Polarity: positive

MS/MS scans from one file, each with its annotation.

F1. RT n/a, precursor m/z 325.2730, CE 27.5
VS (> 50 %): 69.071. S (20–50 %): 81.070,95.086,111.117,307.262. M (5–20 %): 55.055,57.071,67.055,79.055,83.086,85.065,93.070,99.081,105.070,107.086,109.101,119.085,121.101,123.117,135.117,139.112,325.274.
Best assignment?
Composition C20H37O3+; not identified further.
Peaks: 325.274 C20H37O3+ (precursor); 307.262 C20H35O2+; 139.112 C9H15O+; 135.117 C10H15+; 123.117 C9H15+; 121.101 C9H13+; 119.085 C9H11+; 111.117 C8H15+; 109.101 C8H13+; 107.086 C8H11+; 105.070 C8H9+; 99.081 C6H11O+; 95.086 C7H11+; 93.070 C7H9+; 85.065 C5H9O+; 83.086 C6H11+; 81.070 C6H9+; 79.055 C6H7+; 69.071 C5H9+; 67.055 C5H7+; 57.071 C4H9+; 55.055 C4H7+

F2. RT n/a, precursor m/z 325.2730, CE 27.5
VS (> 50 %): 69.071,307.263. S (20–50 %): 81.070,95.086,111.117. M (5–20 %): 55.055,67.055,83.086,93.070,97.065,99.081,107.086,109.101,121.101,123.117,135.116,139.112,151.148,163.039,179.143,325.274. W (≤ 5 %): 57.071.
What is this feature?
Composition C20H37O3+; not identified further.
Peaks: 325.274 C20H37O3+ (precursor); 307.263 C20H35O2+; 179.143 C12H19O+; 151.148 C11H19+; 139.112 C9H15O+; 135.116 C10H15+; 123.117 C9H15+; 121.101 C9H13+; 111.117 C8H15+; 109.101 C8H13+; 107.086 C8H11+; 99.081 C6H11O+; 97.065 C6H9O+; 95.086 C7H11+; 93.070 C7H9+; 83.086 C6H11+; 81.070 C6H9+; 69.071 C5H9+; 67.055 C5H7+; 57.071 C4H9+; 55.055 C4H7+

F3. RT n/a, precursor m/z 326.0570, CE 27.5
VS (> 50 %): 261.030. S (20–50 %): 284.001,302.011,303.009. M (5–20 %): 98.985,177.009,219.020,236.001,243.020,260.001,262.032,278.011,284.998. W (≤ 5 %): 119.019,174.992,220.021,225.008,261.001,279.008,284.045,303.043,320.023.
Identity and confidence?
Unknown.

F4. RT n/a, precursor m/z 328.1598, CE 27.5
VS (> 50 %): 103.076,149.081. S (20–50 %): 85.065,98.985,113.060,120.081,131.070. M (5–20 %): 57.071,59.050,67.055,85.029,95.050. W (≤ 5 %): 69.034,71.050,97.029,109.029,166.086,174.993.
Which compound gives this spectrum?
Composition C12H26NO9+; not identified further.
Peaks: 149.081 C6H13O4+; 131.070 C6H11O3+; 113.060 C6H9O2+; 103.076 C5H11O2+; 95.050 C6H7O+; 85.065 C5H9O+; 85.029 C4H5O2+; 67.055 C5H7+; 59.050 C3H7O+; 57.071 C4H9+

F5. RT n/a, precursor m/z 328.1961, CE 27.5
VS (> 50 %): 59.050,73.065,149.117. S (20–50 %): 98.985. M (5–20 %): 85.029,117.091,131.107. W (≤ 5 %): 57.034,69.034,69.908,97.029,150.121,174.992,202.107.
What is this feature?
Likely formula C13H26O8 ([M+NH4]+, ion C13H30NO8+).
Peaks: 149.117 C7H17O3+; 131.107 C7H15O2+; 117.091 C6H13O2+; 85.029 C4H5O2+; 73.065 C4H9O+; 59.050 C3H7O+

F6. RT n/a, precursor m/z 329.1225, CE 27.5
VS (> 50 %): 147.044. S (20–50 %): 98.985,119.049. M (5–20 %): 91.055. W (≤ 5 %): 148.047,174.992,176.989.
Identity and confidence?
Likely formula C15H20O8 ([M+H]+, ion C15H21O8+). Class: Cinnamic acids and derivatives.
Chance of each structure for C15H20O8 [M+H]+: 11% O=C(C=Cc1ccc(O)cc1)OCC(O)C(O)C(O)C(O)CO (in silico); 3% O=C(C=Cc1ccc(O)cc1)OC(C(O)CO)C(O)C(O)CO (in silico); 86% other
Peaks: 147.044 C9H7O2+; 119.049 C8H7O+; 91.055 C7H7+

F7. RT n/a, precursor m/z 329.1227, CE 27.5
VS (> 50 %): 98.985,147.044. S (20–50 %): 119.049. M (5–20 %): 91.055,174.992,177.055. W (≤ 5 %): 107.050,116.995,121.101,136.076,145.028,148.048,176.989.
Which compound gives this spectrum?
Likely formula C15H20O8 ([M+H]+, ion C15H21O8+).
Chance of each structure for C15H20O8 [M+H]+: 11% O=C(C=Cc1ccc(O)cc1)OCC(O)C(O)C(O)C(O)CO (in silico); 3% O=C(C=Cc1ccc(O)cc1)OC(C(O)CO)C(O)C(O)CO (in silico); 86% other
Peaks: 177.055 C10H9O3+; 147.044 C9H7O2+; 119.049 C8H7O+; 107.050 C7H7O+; 91.055 C7H7+

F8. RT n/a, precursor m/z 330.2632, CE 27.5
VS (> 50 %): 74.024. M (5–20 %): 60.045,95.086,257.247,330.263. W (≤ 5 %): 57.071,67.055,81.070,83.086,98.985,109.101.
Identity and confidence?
Likely formula C18H35NO4 ([M+H]+, ion C18H36NO4+).
Peaks: 330.263 C18H36NO4+ (precursor); 257.247 C16H33O2+; 95.086 C7H11+; 74.024 C2H4NO2+; 60.045 C2H6NO+

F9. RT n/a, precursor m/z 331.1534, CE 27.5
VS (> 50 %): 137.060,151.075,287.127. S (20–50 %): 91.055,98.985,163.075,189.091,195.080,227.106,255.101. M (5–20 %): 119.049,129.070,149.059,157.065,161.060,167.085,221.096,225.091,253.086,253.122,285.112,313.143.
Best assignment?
Composition C19H23O5+; not identified further.
Peaks: 313.143 C19H21O4+; 287.127 C17H19O4+; 285.112 C17H17O4+; 255.101 C16H15O3+; 253.122 C17H17O2+; 253.086 C16H13O3+; 227.106 C15H15O2+; 225.091 C15H13O2+; 221.096 C16H13O+; 195.080 C14H11O+; 189.091 C12H13O2+; 167.085 C13H11+; 163.075 C10H11O2+; 161.060 C10H9O2+; 157.065 C11H9O+; 151.075 C9H11O2+; 149.059 C9H9O2+; 137.060 C8H9O2+; 129.070 C10H9+; 119.049 C8H7O+; 91.055 C7H7+

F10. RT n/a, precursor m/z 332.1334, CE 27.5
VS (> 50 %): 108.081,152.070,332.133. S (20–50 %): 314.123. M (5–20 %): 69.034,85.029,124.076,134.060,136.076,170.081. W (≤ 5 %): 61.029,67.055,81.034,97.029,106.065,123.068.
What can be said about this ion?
Composition C14H22NO8+; not identified further.
Peaks: 332.133 C14H22NO8+ (precursor); 314.123 C14H20NO7+; 170.081 C8H12NO3+; 152.070 C8H10NO2+; 136.076 C8H10NO+; 134.060 C8H8NO+; 124.076 C7H10NO+; 108.081 C7H10N+; 106.065 C7H8N+; 85.029 C4H5O2+; 69.034 C4H5O+

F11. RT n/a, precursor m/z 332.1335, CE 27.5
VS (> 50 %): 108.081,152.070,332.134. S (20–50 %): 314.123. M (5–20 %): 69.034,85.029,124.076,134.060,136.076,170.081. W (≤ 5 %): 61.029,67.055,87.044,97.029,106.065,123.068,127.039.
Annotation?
Composition C14H22NO8+; not identified further.
Peaks: 332.134 C14H22NO8+ (precursor); 314.123 C14H20NO7+; 170.081 C8H12NO3+; 152.070 C8H10NO2+; 136.076 C8H10NO+; 134.060 C8H8NO+; 124.076 C7H10NO+; 108.081 C7H10N+; 85.029 C4H5O2+; 69.034 C4H5O+

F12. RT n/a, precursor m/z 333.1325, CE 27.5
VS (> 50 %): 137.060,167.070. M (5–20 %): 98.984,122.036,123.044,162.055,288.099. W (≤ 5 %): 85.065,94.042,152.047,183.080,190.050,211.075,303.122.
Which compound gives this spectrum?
Composition C18H21O6+; not identified further.
Peaks: 303.122 C17H19O5+; 167.070 C9H11O3+; 137.060 C8H9O2+; 123.044 C7H7O2+

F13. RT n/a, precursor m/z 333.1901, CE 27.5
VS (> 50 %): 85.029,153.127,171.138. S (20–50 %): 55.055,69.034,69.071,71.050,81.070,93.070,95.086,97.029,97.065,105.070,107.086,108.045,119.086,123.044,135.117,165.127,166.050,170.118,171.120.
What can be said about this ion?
Likely formula C16H28O7 ([M+H]+, ion C16H29O7+).
Peaks: 171.138 C10H19O2+; 165.127 C11H17O+; 153.127 C10H17O+; 135.117 C10H15+; 123.044 C7H7O2+; 119.086 C9H11+; 107.086 C8H11+; 105.070 C8H9+; 97.065 C6H9O+; 97.029 C5H5O2+; 95.086 C7H11+; 93.070 C7H9+; 85.029 C4H5O2+; 81.070 C6H9+; 71.050 C4H7O+; 69.071 C5H9+; 69.034 C4H5O+; 55.055 C4H7+

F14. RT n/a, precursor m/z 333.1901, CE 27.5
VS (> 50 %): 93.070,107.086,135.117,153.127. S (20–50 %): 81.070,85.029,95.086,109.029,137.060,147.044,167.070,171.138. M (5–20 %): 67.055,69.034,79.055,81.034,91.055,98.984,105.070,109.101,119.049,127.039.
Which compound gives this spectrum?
Likely formula C16H28O7 ([M+H]+, ion C16H29O7+).
Peaks: 171.138 C10H19O2+; 167.070 C9H11O3+; 153.127 C10H17O+; 147.044 C9H7O2+; 137.060 C8H9O2+; 135.117 C10H15+; 127.039 C6H7O3+; 119.049 C8H7O+; 109.101 C8H13+; 109.029 C6H5O2+; 107.086 C8H11+; 105.070 C8H9+; 95.086 C7H11+; 93.070 C7H9+; 91.055 C7H7+; 85.029 C4H5O2+; 81.070 C6H9+; 81.034 C5H5O+; 79.055 C6H7+; 69.034 C4H5O+; 67.055 C5H7+

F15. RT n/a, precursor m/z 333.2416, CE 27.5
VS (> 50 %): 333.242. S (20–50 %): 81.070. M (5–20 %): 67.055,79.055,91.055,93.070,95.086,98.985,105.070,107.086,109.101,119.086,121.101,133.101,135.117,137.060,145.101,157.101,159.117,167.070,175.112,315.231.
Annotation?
Composition C21H33O3+; not identified further.
Peaks: 333.242 C21H33O3+ (precursor); 175.112 C12H15O+; 167.070 C9H11O3+; 159.117 C12H15+; 157.101 C12H13+; 145.101 C11H13+; 137.060 C8H9O2+; 135.117 C10H15+; 133.101 C10H13+; 121.101 C9H13+; 119.086 C9H11+; 109.101 C8H13+; 107.086 C8H11+; 105.070 C8H9+; 95.086 C7H11+; 93.070 C7H9+; 91.055 C7H7+; 81.070 C6H9+; 79.055 C6H7+; 67.055 C5H7+

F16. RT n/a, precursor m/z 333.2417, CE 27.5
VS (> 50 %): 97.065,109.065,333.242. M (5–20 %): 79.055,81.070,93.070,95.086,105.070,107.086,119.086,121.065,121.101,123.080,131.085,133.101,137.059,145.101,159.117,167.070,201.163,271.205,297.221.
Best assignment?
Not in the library, but it fragments like hydroxyprogesterone (CC(=O)C1(O)CCC2C3CCC4=CC(=O)CCC4(C)C3CCC21C) offset by +2.0157 = +H2. (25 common, 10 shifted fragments) Likely C21H32O3, observed as [M+H]+. Probably two more hydrogens (a reduced form); the site is not known. Treat the relationship as a lead only.
Peaks: 333.242 C21H33O3+ (precursor); 201.163 C15H21+; 159.117 C12H15+; 145.101 C11H13+; 133.101 C10H13+; 131.085 C10H11+; 123.080 C8H11O+; 121.101 C9H13+; 121.065 C8H9O+; 119.086 C9H11+; 109.065 C7H9O+; 107.086 C8H11+; 105.070 C8H9+; 97.065 C6H9O+; 95.086 C7H11+; 93.070 C7H9+; 81.070 C6H9+; 79.055 C6H7+

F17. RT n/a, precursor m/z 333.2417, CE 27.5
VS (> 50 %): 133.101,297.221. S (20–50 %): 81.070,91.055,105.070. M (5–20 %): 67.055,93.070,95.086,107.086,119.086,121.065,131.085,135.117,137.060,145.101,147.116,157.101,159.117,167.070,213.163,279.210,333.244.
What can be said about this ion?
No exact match. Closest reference: cholic acid, CC(CCC(=O)O)C1CCC2C3C(O)CC4CC(O)CCC4(C)C3CC(O)C12C ([M+H-H2O]+ 391.2843), shifted by -58.0419 (-C3H6O). 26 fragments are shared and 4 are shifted. Ion formula C21H33O3+. Treat the relationship as a lead only.
Peaks: 333.244 C21H33O3+ (precursor); 297.221 C21H29O+; 279.210 C21H27+; 213.163 C16H21+; 159.117 C12H15+; 157.101 C12H13+; 147.116 C11H15+; 145.101 C11H13+; 135.117 C10H15+; 133.101 C10H13+; 131.085 C10H11+; 119.086 C9H11+; 107.086 C8H11+; 105.070 C8H9+; 95.086 C7H11+; 93.070 C7H9+; 91.055 C7H7+; 81.070 C6H9+; 67.055 C5H7+

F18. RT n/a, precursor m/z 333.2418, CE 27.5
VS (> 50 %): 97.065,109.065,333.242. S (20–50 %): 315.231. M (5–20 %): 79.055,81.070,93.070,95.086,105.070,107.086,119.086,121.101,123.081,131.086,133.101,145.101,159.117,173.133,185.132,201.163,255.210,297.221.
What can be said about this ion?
Level 3: related to the [M+H]+ ion of hydroxyprogesterone, CC(=O)C1(O)CCC2C3CCC4=CC(=O)CCC4(C)C3CCC21C, with +H2 (+2.0157 Da). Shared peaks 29, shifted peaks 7. Likely C21H32O3, observed as [M+H]+. Probably two more hydrogens (a reduced form); the site is not known. The scaffold is a hypothesis.
Peaks: 333.242 C21H33O3+ (precursor); 201.163 C15H21+; 185.132 C14H17+; 173.133 C13H17+; 159.117 C12H15+; 145.101 C11H13+; 133.101 C10H13+; 131.086 C10H11+; 123.081 C8H11O+; 121.101 C9H13+; 119.086 C9H11+; 109.065 C7H9O+; 107.086 C8H11+; 105.070 C8H9+; 97.065 C6H9O+; 95.086 C7H11+; 93.070 C7H9+; 81.070 C6H9+; 79.055 C6H7+

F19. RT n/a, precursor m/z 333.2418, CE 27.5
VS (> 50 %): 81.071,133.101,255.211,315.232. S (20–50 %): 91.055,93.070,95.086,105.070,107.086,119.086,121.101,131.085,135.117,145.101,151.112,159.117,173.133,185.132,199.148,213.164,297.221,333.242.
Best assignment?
Likely formula C21H32O3 ([M+H]+, ion C21H33O3+).
Chance of each structure for C21H32O3 [M+H]+: 30% Alfaxalone, CC(=O)C1CCC2C3CCC4CC(O)CCC4(C)C3C(=O)CC12C; 13% CC(=O)C1=CCC2C3CCC4CC(O)C(O)CC4(C)C3CCC12C; 12% 21-Hydroxypregnenolone, CC12CCC(O)CC1=CCC1C2CCC2(C)C(C(=O)CO)CCC12; 8% CC(=O)C1CCC2C3CC(O)=C4CC(O)CCC4(C)C3CCC12C; 37% other
Peaks: 333.242 C21H33O3+ (precursor); 315.232 C21H31O2+; 297.221 C21H29O+; 255.211 C19H27+; 213.164 C16H21+; 199.148 C15H19+; 185.132 C14H17+; 173.133 C13H17+; 159.117 C12H15+; 151.112 C10H15O+; 145.101 C11H13+; 135.117 C10H15+; 133.101 C10H13+; 131.085 C10H11+; 121.101 C9H13+; 119.086 C9H11+; 107.086 C8H11+; 105.070 C8H9+; 95.086 C7H11+; 93.070 C7H9+; 91.055 C7H7+; 81.071 C6H9+

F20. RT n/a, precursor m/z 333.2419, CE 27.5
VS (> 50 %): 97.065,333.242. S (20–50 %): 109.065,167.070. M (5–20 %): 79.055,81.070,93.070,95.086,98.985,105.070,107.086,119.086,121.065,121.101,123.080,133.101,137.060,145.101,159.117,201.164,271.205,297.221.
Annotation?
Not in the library, but it fragments like Methyltestosterone (CC12CCC(=O)C=C1CCC1C2CCC2(C)C1CCC2(C)O) offset by +30.0106 = +CH2O. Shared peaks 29, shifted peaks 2. That gives C21H32O3 ([M+H]+). The formula is firmer than the structure.
Peaks: 333.242 C21H33O3+ (precursor); 159.117 C12H15+; 145.101 C11H13+; 137.060 C8H9O2+; 133.101 C10H13+; 123.080 C8H11O+; 121.101 C9H13+; 121.065 C8H9O+; 119.086 C9H11+; 109.065 C7H9O+; 107.086 C8H11+; 105.070 C8H9+; 97.065 C6H9O+; 95.086 C7H11+; 93.070 C7H9+; 81.070 C6H9+; 79.055 C6H7+

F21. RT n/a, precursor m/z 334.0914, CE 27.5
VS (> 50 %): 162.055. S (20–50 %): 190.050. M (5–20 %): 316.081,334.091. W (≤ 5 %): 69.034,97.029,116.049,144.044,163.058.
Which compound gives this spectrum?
Ion formula probably C16H16NO7+.
Peaks: 334.091 C16H16NO7+ (precursor); 316.081 C16H14NO6+; 190.050 C10H8NO3+; 162.055 C9H8NO2+

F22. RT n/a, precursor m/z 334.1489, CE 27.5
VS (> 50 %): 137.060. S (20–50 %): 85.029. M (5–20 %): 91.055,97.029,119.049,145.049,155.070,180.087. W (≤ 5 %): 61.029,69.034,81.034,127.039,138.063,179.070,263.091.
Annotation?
Likely formula C14H20O8 ([M+NH4]+, ion C14H24NO8+).
Chance of each structure for C14H20O8 [M+NH4]+: 20% 2-Hydroxy-4-(2-hydroxyethyl)phenyl-beta-D-glucopyranoside, OCCc1ccc(OC2OC(CO)C(O)C(O)C2O)c(O)c1; 9% Cimidahurinine, OCCc1ccc(O)c(OC2OC(CO)C(O)C(O)C2O)c1; 71% other
Peaks: 180.087 C6H14NO5+; 155.070 C8H11O3+; 145.049 C6H9O4+; 137.060 C8H9O2+; 127.039 C6H7O3+; 119.049 C8H7O+; 97.029 C5H5O2+; 91.055 C7H7+; 85.029 C4H5O2+; 69.034 C4H5O+

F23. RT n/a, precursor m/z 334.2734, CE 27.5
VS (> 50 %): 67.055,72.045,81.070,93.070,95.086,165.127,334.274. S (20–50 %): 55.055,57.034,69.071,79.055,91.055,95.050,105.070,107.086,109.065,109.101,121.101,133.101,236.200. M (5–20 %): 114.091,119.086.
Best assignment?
Composition C21H36NO2+; not identified further.
Peaks: 334.274 C21H36NO2+ (precursor); 236.200 C15H26NO+; 165.127 C11H17O+; 133.101 C10H13+; 121.101 C9H13+; 119.086 C9H11+; 114.091 C6H12NO+; 109.101 C8H13+; 109.065 C7H9O+; 107.086 C8H11+; 105.070 C8H9+; 95.086 C7H11+; 95.050 C6H7O+; 93.070 C7H9+; 91.055 C7H7+; 81.070 C6H9+; 79.055 C6H7+; 72.045 C3H6NO+; 69.071 C5H9+; 67.055 C5H7+; 57.034 C3H5O+; 55.055 C4H7+

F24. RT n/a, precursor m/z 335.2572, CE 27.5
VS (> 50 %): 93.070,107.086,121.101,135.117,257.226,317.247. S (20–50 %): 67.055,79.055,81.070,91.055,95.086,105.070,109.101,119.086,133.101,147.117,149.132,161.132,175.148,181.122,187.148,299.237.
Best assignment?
Composition C21H35O3+; not identified further.
Peaks: 317.247 C21H33O2+; 299.237 C21H31O+; 257.226 C19H29+; 187.148 C14H19+; 181.122 C11H17O2+; 175.148 C13H19+; 161.132 C12H17+; 149.132 C11H17+; 147.117 C11H15+; 135.117 C10H15+; 133.101 C10H13+; 121.101 C9H13+; 119.086 C9H11+; 109.101 C8H13+; 107.086 C8H11+; 105.070 C8H9+; 95.086 C7H11+; 93.070 C7H9+; 91.055 C7H7+; 81.070 C6H9+; 79.055 C6H7+; 67.055 C5H7+

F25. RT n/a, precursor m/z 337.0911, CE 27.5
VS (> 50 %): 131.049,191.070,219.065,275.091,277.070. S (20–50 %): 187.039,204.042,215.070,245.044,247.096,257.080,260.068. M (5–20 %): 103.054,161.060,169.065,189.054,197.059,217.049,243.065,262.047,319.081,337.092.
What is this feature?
Likely formula C16H16O8 ([M+H]+, ion C16H17O8+).
Peaks: 337.092 C16H17O8+ (precursor); 319.081 C16H15O7+; 277.070 C14H13O6+; 275.091 C15H15O5+; 262.047 C13H10O6+•; 260.068 C14H12O5+•; 257.080 C15H13O4+; 247.096 C14H15O4+; 245.044 C13H9O5+; 243.065 C14H11O4+; 219.065 C12H11O4+; 217.049 C12H9O4+; 215.070 C13H11O3+; 204.042 C11H8O4+•; 197.059 C13H9O2+; 191.070 C11H11O3+; 189.054 C11H9O3+; 187.039 C11H7O3+; 169.065 C12H9O+; 161.060 C10H9O2+; 131.049 C9H7O+; 103.054 C8H7+
